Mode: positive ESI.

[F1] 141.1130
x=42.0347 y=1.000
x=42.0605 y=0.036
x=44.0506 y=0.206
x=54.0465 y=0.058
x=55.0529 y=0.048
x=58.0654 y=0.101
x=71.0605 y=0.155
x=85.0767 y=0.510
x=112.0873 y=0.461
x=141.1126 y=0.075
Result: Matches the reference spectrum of Methenamine. Formula C6H12N4, ion [M+H]+, structure C1N2CN3CN1CN(C2)C3. Compound class: Triazinanes. Retention time: 386 s.
Fragment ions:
  42.0347 C2H4N+ loss of C4H9N3
  44.0506 C2H6N+ loss of C4H7N3
  58.0654 C3H8N+ loss of C3H5N3
  71.0605 C3H7N2+ loss of C3H6N2
  85.0767 C4H9N2+ loss of C2H4N2
  112.0873 C5H10N3+ loss of CH3N
  141.1126 C6H13N4+ precursor

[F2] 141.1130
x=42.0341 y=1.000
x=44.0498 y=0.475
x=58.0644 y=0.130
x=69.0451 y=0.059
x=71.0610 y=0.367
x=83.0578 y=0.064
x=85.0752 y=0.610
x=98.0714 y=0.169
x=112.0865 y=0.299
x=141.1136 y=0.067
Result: [M+H]+ of Methenamine (C6H12N4); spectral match. C1N2CN3CN1CN(C2)C3. Retention time: 353 s.
Fragment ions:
  42.0341 C2H4N+ loss of C4H9N3
  44.0498 C2H6N+ loss of C4H7N3
  58.0644 C3H8N+ loss of C3H5N3
  69.0451 C3H5N2+ loss of C3H8N2
  71.0610 C3H7N2+ loss of C3H6N2
  85.0752 C4H9N2+ loss of C2H4N2
  98.0714 C4H8N3+ loss of C2H5N
  112.0865 C5H10N3+ loss of CH3N
  141.1136 C6H13N4+ precursor

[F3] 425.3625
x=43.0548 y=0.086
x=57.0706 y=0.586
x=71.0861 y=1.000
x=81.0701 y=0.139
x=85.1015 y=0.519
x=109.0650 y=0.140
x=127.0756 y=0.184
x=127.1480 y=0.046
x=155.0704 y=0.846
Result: Level 2: DINCH | C26H48O4 | [M+H]+ | C1CCCC(C(=O)OCCCCCCC(C)C)C1C(=O)OCCCCCCC(C)C Stereochemistry is not determined. Retention time: 347 s.
Fragment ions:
  57.0706 C4H9+ (piece *CC(C)C)
  71.0861 C5H11+ (piece *CCC(C)C)
  81.0701 C6H9+
  85.1015 C6H13+ (piece *CCCC(C)C)
  109.0650 C7H9O+
  127.0756 C7H11O2+
  127.1480 C9H19+ (piece *CCCCCCC(C)C)
  155.0704 C8H11O3+

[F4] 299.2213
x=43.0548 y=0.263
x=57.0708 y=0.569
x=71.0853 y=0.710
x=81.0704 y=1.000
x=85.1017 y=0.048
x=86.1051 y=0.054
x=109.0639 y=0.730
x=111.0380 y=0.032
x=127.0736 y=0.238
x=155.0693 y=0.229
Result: Ion C17H31O4+, likely [M+H]+ of C17H30O4; structure open. Retention time: 384 s.
Fragment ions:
  43.0548 C3H7+
  57.0708 C4H9+
  71.0853 C5H11+
  81.0704 C6H9+
  85.1017 C6H13+
  109.0639 C7H9O+
  155.0693 C8H11O3+
Possible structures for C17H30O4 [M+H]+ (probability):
  2-(7-methyloctoxycarbonyl)cyclohexane-1-carboxylic acid, CC(C)CCCCCCOC(=O)C1CCCCC1C(=O)O (in silico) (0.07)
  Mono-isononyl-cyclohexane-1,2-dicarboxylate, CCCCC(C)CCCOC(=O)C1CCCCC1C(=O)O (0.05)
  none of these (0.88)

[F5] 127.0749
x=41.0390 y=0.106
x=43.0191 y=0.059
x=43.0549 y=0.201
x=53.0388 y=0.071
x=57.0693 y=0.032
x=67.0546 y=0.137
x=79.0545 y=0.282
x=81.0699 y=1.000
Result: Composition C7H11O2+; not identified further. Retention time: 337 s.
Fragment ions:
  41.0390 C3H5+ loss of C4H6O2
  43.0549 C3H7+ loss of C4H4O2
  53.0388 C4H5+ loss of C3H6O2
  67.0546 C5H7+ loss of C2H4O2
  79.0545 C6H7+ loss of CH4O2
  81.0699 C6H9+ loss of CH2O2

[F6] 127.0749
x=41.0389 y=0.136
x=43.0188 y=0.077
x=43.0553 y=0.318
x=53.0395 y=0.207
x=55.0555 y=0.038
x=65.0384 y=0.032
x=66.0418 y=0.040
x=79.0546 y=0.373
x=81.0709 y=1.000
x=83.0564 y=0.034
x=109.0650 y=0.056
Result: Composition C7H11O2+; not identified further. Retention time: 371 s.
Fragment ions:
  41.0389 C3H5+ loss of C4H6O2
  43.0188 C2H3O+ loss of C5H8O
  43.0553 C3H7+ loss of C4H4O2
  53.0395 C4H5+ loss of C3H6O2
  79.0546 C6H7+ loss of CH4O2
  81.0709 C6H9+ loss of CH2O2
  109.0650 C7H9O+ loss of H2O

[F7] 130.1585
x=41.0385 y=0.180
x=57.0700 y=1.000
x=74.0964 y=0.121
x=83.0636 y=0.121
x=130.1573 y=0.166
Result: Composition C8H20N+; not identified further. Likely class: Organonitrogen compounds. Retention time: 341 s.
Fragment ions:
  41.0385 C3H5+ loss of C5H15N
  57.0700 C4H9+ loss of C4H11N
  74.0964 C4H12N+ loss of C4H8

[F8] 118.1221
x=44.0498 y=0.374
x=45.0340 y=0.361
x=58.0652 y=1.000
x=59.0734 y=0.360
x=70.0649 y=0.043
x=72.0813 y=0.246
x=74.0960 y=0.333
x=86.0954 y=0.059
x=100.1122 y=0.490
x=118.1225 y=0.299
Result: C6H15NO, [M+H]+: N,N-Diethylethanolamine or an isomer (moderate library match). CCN(CC)CCO. (Organic nitrogen compounds > Organonitrogen compounds). Retention time: 336 s.
Fragment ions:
  44.0498 C2H6N+ loss of C4H10O
  45.0340 C2H5O+ loss of C4H11N
  58.0652 C3H8N+ loss of C3H8O
  70.0649 C4H8N+ loss of C2H8O
  72.0813 C4H10N+ loss of C2H6O
  74.0960 C4H12N+ loss of C2H4O
  100.1122 C6H14N+ loss of H2O
  118.1225 C6H16NO+ precursor

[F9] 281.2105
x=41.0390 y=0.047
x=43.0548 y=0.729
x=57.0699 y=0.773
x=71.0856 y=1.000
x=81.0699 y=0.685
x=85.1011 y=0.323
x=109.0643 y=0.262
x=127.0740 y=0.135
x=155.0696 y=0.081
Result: Composition C17H29O3+; not identified further. Retention time: 345 s.
Fragment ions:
  41.0390 C3H5+
  43.0548 C3H7+
  57.0699 C4H9+
  71.0856 C5H11+
  81.0699 C6H9+
  85.1011 C6H13+
  109.0643 C7H9O+
  155.0696 C8H11O3+

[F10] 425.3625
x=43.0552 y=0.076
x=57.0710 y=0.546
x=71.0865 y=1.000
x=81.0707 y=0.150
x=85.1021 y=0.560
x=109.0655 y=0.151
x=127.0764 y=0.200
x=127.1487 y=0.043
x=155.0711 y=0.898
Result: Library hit: DINCH; C26H48O4; [M+H]+; CC(C)CCCCCCOC(=O)C1CCCCC1C(=O)OCCCCCCC(C)C. Isomers are not excluded. Retention time: 383 s.
Fragment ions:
  57.0710 C4H9+ (piece *CC(C)C)
  71.0865 C5H11+ (piece *CCC(C)C)
  81.0707 C6H9+
  85.1021 C6H13+ (piece *CCCC(C)C)
  109.0655 C7H9O+
  127.0764 C7H11O2+
  127.1487 C9H19+ (piece *CCCCCCC(C)C)
  155.0711 C8H11O3+

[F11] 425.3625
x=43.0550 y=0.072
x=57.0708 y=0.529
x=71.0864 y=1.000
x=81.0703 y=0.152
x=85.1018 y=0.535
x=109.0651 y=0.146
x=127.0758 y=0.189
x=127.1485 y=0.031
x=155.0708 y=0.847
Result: [M+H]+ of DINCH (C26H48O4); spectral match. CC(C)CCCCCCOC(=O)C1CCCCC1C(=O)OCCCCCCC(C)C. Retention time: 380 s.
Fragment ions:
  57.0708 C4H9+ (piece *CC(C)C)
  71.0864 C5H11+ (piece *CCC(C)C)
  81.0703 C6H9+
  85.1018 C6H13+ (piece *CCCC(C)C)
  109.0651 C7H9O+
  127.0758 C7H11O2+
  127.1485 C9H19+ (piece *CCCCCCC(C)C)
  155.0708 C8H11O3+

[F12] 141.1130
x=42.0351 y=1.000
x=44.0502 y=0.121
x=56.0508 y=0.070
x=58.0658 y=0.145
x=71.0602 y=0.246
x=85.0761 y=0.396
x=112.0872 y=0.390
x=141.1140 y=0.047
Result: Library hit: Methenamine; C6H12N4; [M+H]+; C1N2CN3CN1CN(C2)C3. Class: Organoheterocyclic compounds > Triazinanes. Retention time: 388 s.
Fragment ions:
  44.0502 C2H6N+ loss of C4H7N3
  58.0658 C3H8N+ loss of C3H5N3
  71.0602 C3H7N2+ loss of C3H6N2
  85.0761 C4H9N2+ loss of C2H4N2
  112.0872 C5H10N3+ loss of CH3N
  141.1140 C6H13N4+ precursor

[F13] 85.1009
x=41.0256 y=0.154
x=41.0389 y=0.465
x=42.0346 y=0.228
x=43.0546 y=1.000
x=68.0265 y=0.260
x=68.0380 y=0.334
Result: Composition C6H13+; not identified further. Retention time: 367 s.
Fragment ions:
  41.0389 C3H5+ loss of C3H8
  43.0546 C3H7+ loss of C3H6

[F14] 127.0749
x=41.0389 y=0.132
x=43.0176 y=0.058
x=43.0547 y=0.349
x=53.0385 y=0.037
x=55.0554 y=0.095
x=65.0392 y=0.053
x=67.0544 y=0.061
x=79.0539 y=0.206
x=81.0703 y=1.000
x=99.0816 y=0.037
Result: Composition C7H11O2+; not identified further. Retention time: 337 s.
Fragment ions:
  41.0389 C3H5+ loss of C4H6O2
  43.0176 C2H3O+ loss of C5H8O
  43.0547 C3H7+ loss of C4H4O2
  55.0554 C4H7+ loss of C3H4O2
  65.0392 C5H5+ loss of C2H6O2
  67.0544 C5H7+ loss of C2H4O2
  79.0539 C6H7+ loss of CH4O2
  81.0703 C6H9+ loss of CH2O2

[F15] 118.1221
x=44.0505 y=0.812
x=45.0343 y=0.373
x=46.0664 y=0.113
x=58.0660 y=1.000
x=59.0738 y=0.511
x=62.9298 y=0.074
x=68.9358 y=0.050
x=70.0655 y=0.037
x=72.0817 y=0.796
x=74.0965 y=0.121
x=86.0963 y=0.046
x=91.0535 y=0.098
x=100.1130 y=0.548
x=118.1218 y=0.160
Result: Neutral formula C6H15NO ([M+H]+); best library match N,N-Diethylethanolamine, SMILES C(CO)N(CC)CC. (Organic nitrogen compounds / Organonitrogen compounds). Retention time: 368 s.
Fragment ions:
  44.0505 C2H6N+ loss of C4H10O
  45.0343 C2H5O+ loss of C4H11N
  58.0660 C3H8N+ loss of C3H8O
  70.0655 C4H8N+ loss of C2H8O
  72.0817 C4H10N+ loss of C2H6O
  74.0965 C4H12N+ loss of C2H4O
  100.1130 C6H14N+ loss of H2O
  118.1218 C6H16NO+ precursor

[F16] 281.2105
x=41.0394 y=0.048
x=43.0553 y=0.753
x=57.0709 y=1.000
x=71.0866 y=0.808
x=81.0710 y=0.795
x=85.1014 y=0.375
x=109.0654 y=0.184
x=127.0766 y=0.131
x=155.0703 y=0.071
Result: Composition C17H29O3+; not identified further. Retention time: 343 s.
Fragment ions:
  41.0394 C3H5+
  43.0553 C3H7+
  57.0709 C4H9+
  71.0866 C5H11+
  81.0710 C6H9+
  85.1014 C6H13+
  109.0654 C7H9O+
  155.0703 C8H11O3+

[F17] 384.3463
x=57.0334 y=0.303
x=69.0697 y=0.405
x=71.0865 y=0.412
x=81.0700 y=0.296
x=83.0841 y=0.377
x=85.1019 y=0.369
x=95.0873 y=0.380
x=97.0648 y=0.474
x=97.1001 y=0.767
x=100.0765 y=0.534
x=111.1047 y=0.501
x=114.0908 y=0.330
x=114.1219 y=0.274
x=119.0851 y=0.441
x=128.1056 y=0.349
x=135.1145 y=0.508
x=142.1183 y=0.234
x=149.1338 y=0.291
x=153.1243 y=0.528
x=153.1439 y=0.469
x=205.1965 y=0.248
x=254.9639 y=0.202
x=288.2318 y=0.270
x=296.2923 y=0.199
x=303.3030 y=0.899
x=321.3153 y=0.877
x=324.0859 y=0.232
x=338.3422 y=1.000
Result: Ion C23H46NO3+, likely [M+H]+ of C23H45NO3; structure open. Retention time: 339 s.
Fragment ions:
  57.0334 C3H5O+
  69.0697 C5H9+
  71.0865 C5H11+
  81.0700 C6H9+
  85.1019 C6H13+
  97.0648 C6H9O+
  100.0765 C5H10NO+
  114.0908 C6H12NO+
  119.0851 C9H11+
  205.1965 C15H25+
  303.3030 C22H39+ loss of CH7NO3
  321.3153 C22H41O+ loss of CH5NO2
  338.3422 C22H44NO+ loss of CH2O2
Possible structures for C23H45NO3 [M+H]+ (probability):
  23-amino-23-oxotricosanoic acid, NC(=O)CCCCCCCCCCCCCCCCCCCCCC(=O)O (0.11)
  none of these (0.89)

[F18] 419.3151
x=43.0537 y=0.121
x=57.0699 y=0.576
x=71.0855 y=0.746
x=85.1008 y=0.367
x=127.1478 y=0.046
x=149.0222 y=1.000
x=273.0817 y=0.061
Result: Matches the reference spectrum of Bis(3,5,5-trimethylhexyl) phthalate. Formula C26H42O4, ion [M+H]+, structure C(C)(CCOC(=O)c1ccccc1C(=O)OCCC(C)CC(C)(C)C)CC(C)(C)C. Could also be Maxacalcitol (C=C1C(=CC=C2CCCC3(C)C2CCC3C(C)OCCC(C)(C)O)CC(O)CC1O). Retention time: 357 s.
Fragment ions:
  43.0537 C3H7+
  57.0699 C4H9+
  71.0855 C5H11+
  85.1008 C6H13+
  127.1478 C9H19+

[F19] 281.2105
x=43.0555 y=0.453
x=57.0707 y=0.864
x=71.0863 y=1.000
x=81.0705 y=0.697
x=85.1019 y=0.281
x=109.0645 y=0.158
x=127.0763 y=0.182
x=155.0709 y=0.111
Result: Composition C17H29O3+; not identified further. Retention time: 378 s.
Fragment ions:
  57.0707 C4H9+
  71.0863 C5H11+
  81.0705 C6H9+
  85.1019 C6H13+
  109.0645 C7H9O+
  127.0763 C7H11O2+
  155.0709 C8H11O3+

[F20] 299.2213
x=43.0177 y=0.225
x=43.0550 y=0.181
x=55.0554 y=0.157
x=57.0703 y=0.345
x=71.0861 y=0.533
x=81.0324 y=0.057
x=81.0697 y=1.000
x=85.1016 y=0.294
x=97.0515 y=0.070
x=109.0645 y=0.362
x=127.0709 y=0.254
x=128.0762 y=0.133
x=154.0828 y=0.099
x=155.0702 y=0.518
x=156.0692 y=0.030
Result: Ion C17H31O4+, likely [M+H]+ of C17H30O4; structure open. Retention time: 346 s.
Fragment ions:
  43.0177 C2H3O+
  43.0550 C3H7+
  57.0703 C4H9+
  71.0861 C5H11+
  81.0697 C6H9+
  85.1016 C6H13+
  109.0645 C7H9O+
  155.0702 C8H11O3+
Possible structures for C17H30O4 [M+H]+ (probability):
  2-(7-methyloctoxycarbonyl)cyclohexane-1-carboxylic acid, CC(C)CCCCCCOC(=O)C1CCCCC1C(=O)O (in silico) (0.07)
  Mono-isononyl-cyclohexane-1,2-dicarboxylate, CCCCC(C)CCCOC(=O)C1CCCCC1C(=O)O (0.05)
  none of these (0.88)

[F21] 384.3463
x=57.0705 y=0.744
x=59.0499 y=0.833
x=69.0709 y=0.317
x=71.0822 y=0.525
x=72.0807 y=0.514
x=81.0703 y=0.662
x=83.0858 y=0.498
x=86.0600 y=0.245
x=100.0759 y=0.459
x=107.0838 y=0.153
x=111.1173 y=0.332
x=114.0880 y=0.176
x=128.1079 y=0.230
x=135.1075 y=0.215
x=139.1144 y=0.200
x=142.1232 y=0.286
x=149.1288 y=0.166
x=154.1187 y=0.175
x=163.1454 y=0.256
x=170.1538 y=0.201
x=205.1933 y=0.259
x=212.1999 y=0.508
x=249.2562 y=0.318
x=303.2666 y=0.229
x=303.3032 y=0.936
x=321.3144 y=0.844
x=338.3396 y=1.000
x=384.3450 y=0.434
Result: Ion C23H46NO3+, likely [M+H]+ of C23H45NO3; structure open. Retention time: 380 s.
Fragment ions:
  57.0705 C4H9+
  59.0499 C3H7O+
  69.0709 C5H9+
  72.0807 C4H10N+
  81.0703 C6H9+
  83.0858 C6H11+
  86.0600 C4H8NO+
  100.0759 C5H10NO+
  111.1173 C8H15+
  128.1079 C7H14NO+
  142.1232 C8H16NO+
  170.1538 C10H20NO+
  212.1999 C13H26NO+
  249.2562 C18H33+
  303.2666 C21H35O+ loss of C2H11NO2
  303.3032 C22H39+ loss of CH7NO3
  321.3144 C22H41O+ loss of CH5NO2
  338.3396 C22H44NO+ loss of CH2O2
  384.3450 C23H46NO3+ precursor

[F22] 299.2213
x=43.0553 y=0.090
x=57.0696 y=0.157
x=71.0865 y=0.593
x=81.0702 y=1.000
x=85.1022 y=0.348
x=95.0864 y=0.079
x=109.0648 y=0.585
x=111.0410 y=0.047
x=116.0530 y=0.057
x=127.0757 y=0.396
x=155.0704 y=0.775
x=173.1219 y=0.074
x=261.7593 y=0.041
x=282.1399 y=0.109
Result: Ion C17H31O4+, likely [M+H]+ of C17H30O4; structure open. Retention time: 382 s.
Fragment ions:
  43.0553 C3H7+
  57.0696 C4H9+
  71.0865 C5H11+
  81.0702 C6H9+
  85.1022 C6H13+
  95.0864 C7H11+
  109.0648 C7H9O+
  127.0757 C7H11O2+
  155.0704 C8H11O3+
Possible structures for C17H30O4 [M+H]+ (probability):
  2-(7-methyloctoxycarbonyl)cyclohexane-1-carboxylic acid, CC(C)CCCCCCOC(=O)C1CCCCC1C(=O)O (in silico) (0.07)
  Mono-isononyl-cyclohexane-1,2-dicarboxylate, CCCCC(C)CCCOC(=O)C1CCCCC1C(=O)O (0.05)
  none of these (0.88)

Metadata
Sample origin: Homo sapiens
MS platform: 6545 Q-TOF LC/MS
Sample metadata: blank injection
Project: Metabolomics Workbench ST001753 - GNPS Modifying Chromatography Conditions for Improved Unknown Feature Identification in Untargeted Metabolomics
